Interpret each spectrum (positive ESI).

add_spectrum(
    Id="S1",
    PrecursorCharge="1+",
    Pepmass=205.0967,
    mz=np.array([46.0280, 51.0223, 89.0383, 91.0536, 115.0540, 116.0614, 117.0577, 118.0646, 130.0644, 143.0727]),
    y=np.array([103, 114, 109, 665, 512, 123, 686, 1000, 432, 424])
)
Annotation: Ion C11H13N2O2+, likely [M+H]+ of C11H12N2O2; structure open. tR 41 s.
Assigned peaks: 46.0280 = CH4NO+ | 51.0223 = C4H3+ | 89.0383 = C7H5+ | 91.0536 = C7H7+ | 115.0540 = C9H7+ loss of C2H6N2O2 | 116.0614 = C9H8+• | 117.0577 = C8H7N+• | 118.0646 = C8H8N+ loss of C3H5NO2 | 130.0644 = C9H8N+ loss of C2H5NO2 | 143.0727 = C10H9N+•
Chance of each structure for C11H12N2O2 [M+H]+: Tryptophan, NC(Cc1c[nH]c2ccccc12)C(=O)O 30% | something else 70%

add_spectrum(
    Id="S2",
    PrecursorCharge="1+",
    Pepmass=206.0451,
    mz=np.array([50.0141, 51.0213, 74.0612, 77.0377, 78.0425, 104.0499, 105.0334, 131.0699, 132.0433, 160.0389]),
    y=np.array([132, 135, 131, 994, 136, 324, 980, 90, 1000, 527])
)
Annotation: Formula C10H7NO4, ion [M+H]+. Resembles xanthurenic acid (c1ccc(O)c2[nH]c(C(=O)O)cc(=O)c12) but not peak for peak; possibly an isomer. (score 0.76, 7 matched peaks). tR 43 s.
Assigned peaks: 77.0377 = C6H5+ | 104.0499 = C7H6N+ | 105.0334 = C7H5O+ | 132.0433 = C8H6NO+ loss of C2H2O3 | 160.0389 = C9H6NO2+ loss of CH2O2

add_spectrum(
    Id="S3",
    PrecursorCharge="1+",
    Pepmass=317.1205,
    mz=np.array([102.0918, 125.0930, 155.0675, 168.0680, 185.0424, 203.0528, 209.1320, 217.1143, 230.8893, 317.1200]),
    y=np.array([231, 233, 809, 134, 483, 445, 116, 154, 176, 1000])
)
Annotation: Ion formula C12H22NaO8+; adduct and structure open. tR 56 s.
Assigned peaks: 125.0930 = C6H14NaO+ | 155.0675 = C6H12NaO3+ | 185.0424 = C6H10NaO5+ | 317.1200 = C12H22NaO8+ precursor

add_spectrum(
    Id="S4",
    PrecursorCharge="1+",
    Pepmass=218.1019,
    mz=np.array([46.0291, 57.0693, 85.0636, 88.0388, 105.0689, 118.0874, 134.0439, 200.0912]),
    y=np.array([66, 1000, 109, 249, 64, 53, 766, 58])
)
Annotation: Ion C9H16NO5+, likely [M+H]+ of C9H15NO5; structure open. Likely class: Carboxylic acids and derivatives. tR 58 s.
Assigned peaks: 46.0291 = CH4NO+ | 57.0693 = C4H9+ | 85.0636 = C5H9O+ | 88.0388 = C3H6NO2+ | 105.0689 = C8H9+ | 134.0439 = C4H8NO4+ loss of C5H8O | 200.0912 = C9H14NO4+ loss of H2O

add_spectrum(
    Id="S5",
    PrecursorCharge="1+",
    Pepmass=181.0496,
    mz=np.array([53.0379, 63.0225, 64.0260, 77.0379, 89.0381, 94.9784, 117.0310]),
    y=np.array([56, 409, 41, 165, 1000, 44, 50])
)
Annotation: Ion formula C9H9O4+; adduct and structure open. tR 81 s.
Assigned peaks: 53.0379 = C4H5+ | 63.0225 = C5H3+ | 77.0379 = C6H5+ | 89.0381 = C7H5+ loss of C2H4O4

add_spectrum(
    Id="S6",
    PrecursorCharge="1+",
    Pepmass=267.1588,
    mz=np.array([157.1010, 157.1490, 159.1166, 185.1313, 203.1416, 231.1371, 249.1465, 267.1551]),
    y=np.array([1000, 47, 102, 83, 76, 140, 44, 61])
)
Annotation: Ion C15H23O4+, likely [M+H]+ of C15H22O4; structure open. tR 84 s.
Assigned peaks: 157.1010 = C12H13+ | 159.1166 = C12H15+ | 185.1313 = C14H17+ loss of CH6O4 | 203.1416 = C14H19O+ loss of CH2O2 + H2O | 231.1371 = C15H19O2+ loss of 2 H2O | 249.1465 = C15H21O3+ loss of H2O | 267.1551 = C15H23O4+ precursor

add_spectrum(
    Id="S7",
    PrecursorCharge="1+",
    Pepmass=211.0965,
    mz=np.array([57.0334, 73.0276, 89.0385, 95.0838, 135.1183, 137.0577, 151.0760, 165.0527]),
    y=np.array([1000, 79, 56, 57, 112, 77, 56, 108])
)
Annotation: Ion C11H15O4+, likely [M+H]+ of C11H14O4; structure open. tR 88 s.
Assigned peaks: 57.0334 = C3H5O+ | 73.0276 = C3H5O2+ | 89.0385 = C7H5+ | 151.0760 = C9H11O2+ loss of C2H4O2

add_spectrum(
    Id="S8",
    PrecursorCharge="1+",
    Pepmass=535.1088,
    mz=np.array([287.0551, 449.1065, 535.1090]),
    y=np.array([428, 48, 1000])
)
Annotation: Ion C24H23O14+, likely [M+H]+ of C24H22O14; structure open. Likely class: Flavonoids. tR 89 s.
Assigned peaks: 287.0551 = C15H11O6+ | 449.1065 = C21H21O11+ loss of C3H2O3 | 535.1090 = C24H23O14+ precursor
Chance of each structure for C24H22O14 [M+H]+: Luteolin 7-O-(6''-malonylglucoside), O=C(O)CC(=O)OCC1OC(Oc2cc(O)c3c(=O)cc(-c4ccc(O)c(O)c4)oc3c2)C(O)C(O)C1O 30% | something else 70%

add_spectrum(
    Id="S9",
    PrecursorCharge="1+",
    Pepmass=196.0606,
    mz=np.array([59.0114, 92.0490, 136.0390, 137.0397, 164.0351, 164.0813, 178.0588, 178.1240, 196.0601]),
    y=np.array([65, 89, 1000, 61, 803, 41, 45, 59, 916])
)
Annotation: Ion C9H10NO4+, likely [M+H]+ of C9H9NO4; structure open. tR 92 s.
Assigned peaks: 59.0114 = C2H3O2+ | 92.0490 = C6H6N+ | 136.0390 = C7H6NO2+ loss of C2H4O2 | 196.0601 = C9H10NO4+ precursor
Chance of each structure for C9H9NO4 [M+H]+: methyl 3-methyl-2-nitrobenzoate, COC(=O)c1cccc(C)c1[N+](=O)[O-] 11% | 7-hydroxy-2-methoxy-4H-1,4-benzoxazin-3-one, COC1Oc2cc(O)ccc2NC1=O 5% | COC(=O)C1=CNC2=C(C1)C(=O)OC2 4% | something else 80%

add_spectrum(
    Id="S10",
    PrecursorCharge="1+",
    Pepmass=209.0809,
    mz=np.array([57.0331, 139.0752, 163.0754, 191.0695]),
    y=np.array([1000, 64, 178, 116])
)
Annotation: Ion formula C11H13O4+; adduct and structure open. tR 119 s.
Assigned peaks: 57.0331 = C3H5O+ | 139.0752 = C8H11O2+ loss of C3H2O2 | 163.0754 = C10H11O2+ loss of CH2O2 | 191.0695 = C11H11O3+ loss of H2O

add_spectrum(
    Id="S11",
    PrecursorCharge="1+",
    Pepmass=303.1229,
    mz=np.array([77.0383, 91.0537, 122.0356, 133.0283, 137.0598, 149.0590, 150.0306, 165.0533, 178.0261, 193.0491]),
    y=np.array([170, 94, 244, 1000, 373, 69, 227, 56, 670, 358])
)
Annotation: Ion C17H19O5+, likely [M+H]+ of C17H18O5; structure open. Likely class: Coumarins and derivatives. tR 126 s.
Assigned peaks: 77.0383 = C6H5+ | 91.0537 = C7H7+ | 122.0356 = C7H6O2+• | 133.0283 = C8H5O2+ | 137.0598 = C8H9O2+ | 149.0590 = C9H9O2+ | 150.0306 = C8H6O3+• | 165.0533 = C9H9O3+ | 178.0261 = C9H6O4+• | 193.0491 = C10H9O4+
Chance of each structure for C17H18O5 [M+H]+: COc1cc2ccc(=O)oc2cc1OCC=C(C)CCC=O (in silico) 15% | something else 85%

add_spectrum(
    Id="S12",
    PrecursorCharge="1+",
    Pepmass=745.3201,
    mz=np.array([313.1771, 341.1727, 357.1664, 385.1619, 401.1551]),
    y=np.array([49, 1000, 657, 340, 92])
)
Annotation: No annotation. tR 163 s.

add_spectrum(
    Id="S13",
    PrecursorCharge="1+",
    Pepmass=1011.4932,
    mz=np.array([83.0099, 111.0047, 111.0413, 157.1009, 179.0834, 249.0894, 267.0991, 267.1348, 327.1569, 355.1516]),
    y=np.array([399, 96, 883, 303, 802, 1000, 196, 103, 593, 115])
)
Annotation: Unknown. tR 165 s.

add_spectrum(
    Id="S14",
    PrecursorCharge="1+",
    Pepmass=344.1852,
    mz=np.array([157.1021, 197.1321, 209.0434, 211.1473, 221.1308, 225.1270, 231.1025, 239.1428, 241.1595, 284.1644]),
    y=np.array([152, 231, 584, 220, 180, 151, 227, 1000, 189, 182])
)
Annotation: Ion formula C20H26NO4+; adduct and structure open. tR 179 s.
Assigned peaks: 197.1321 = C15H17+ | 211.1473 = C16H19+ | 221.1308 = C17H17+ | 225.1270 = C16H17O+ | 231.1025 = C14H15O3+ | 239.1428 = C17H19O+ | 241.1595 = C17H21O+ | 284.1644 = C18H22NO2+ loss of C2H4O2

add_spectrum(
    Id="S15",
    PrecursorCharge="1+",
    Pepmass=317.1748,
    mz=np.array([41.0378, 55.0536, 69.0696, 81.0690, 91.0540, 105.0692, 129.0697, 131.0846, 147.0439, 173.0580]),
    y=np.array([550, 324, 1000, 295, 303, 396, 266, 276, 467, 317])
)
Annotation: Ion C19H25O4+, likely [M+H]+ of C19H24O4; structure open. tR 181 s.
Assigned peaks: 41.0378 = C3H5+ | 55.0536 = C4H7+ | 69.0696 = C5H9+ | 81.0690 = C6H9+ | 91.0540 = C7H7+ | 105.0692 = C8H9+ | 129.0697 = C10H9+ | 131.0846 = C10H11+ | 147.0439 = C9H7O2+ | 173.0580 = C11H9O2+

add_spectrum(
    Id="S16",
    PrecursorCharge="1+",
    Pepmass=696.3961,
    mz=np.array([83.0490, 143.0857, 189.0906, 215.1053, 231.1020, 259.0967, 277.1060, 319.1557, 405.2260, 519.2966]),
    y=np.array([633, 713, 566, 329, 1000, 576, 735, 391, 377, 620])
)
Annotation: Ion formula C36H58NO12+; adduct and structure open. Likely class: Carboxylic acids and derivatives. tR 293 s.
Assigned peaks: 83.0490 = C5H7O+ | 143.0857 = C11H11+ | 189.0906 = C12H13O2+ | 215.1053 = C14H15O2+ | 231.1020 = C14H15O3+ | 259.0967 = C15H15O4+ | 277.1060 = C15H17O5+ | 319.1557 = C21H21NO2+• | 405.2260 = C23H33O6+ | 519.2966 = C29H43O8+

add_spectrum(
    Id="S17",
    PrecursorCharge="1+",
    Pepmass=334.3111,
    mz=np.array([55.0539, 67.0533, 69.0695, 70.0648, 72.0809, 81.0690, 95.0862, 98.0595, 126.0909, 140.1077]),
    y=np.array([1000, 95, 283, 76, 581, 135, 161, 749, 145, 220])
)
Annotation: Ion formula C22H40NO+; adduct and structure open. Likely class: Pyrrolidines. tR 313 s.
Assigned peaks: 55.0539 = C4H7+ | 67.0533 = C5H7+ | 69.0695 = C5H9+ | 70.0648 = C4H8N+ | 72.0809 = C4H10N+ | 81.0690 = C6H9+ | 95.0862 = C7H11+ | 98.0595 = C5H8NO+ | 126.0909 = C7H12NO+ | 140.1077 = C8H14NO+

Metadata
Organism: Thapsia garganica
Preparation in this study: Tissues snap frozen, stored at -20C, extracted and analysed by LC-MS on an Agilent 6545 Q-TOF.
Study: Thapsia Chemical Defense
Repository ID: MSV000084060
